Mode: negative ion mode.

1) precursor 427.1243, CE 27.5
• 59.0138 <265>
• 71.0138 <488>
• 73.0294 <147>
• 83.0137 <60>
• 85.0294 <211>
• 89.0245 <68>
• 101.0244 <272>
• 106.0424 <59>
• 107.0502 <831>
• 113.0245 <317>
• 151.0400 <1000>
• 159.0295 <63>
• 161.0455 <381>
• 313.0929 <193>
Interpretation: Composition C19H23O11-; not identified further. Estimated probability 0.99.

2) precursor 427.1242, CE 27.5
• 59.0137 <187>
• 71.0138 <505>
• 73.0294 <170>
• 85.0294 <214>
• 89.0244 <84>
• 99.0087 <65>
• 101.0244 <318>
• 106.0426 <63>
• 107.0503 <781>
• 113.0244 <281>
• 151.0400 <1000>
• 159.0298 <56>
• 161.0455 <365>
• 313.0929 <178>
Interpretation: Composition C19H23O11-; not identified further. Estimated probability 0.99.

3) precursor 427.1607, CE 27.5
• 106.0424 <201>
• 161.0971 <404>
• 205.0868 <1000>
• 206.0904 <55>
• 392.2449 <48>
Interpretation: C20H27O10-; most likely C18H24O8 as [M+CH3COO]-. No structure assigned. Estimated probability 0.92.
Ranked candidates for C18H24O8 [M+CH3COO]-: 4-Hydroxy-3-prenylbenzoic acid glucoside, CC(C)=CCc1cc(C(=O)O)ccc1OC1OC(CO)C(O)C(O)C1O, p=0.31; something else, p=0.69

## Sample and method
Source given for the study: Stemona japonica
MS platform: Q Exactive
Project: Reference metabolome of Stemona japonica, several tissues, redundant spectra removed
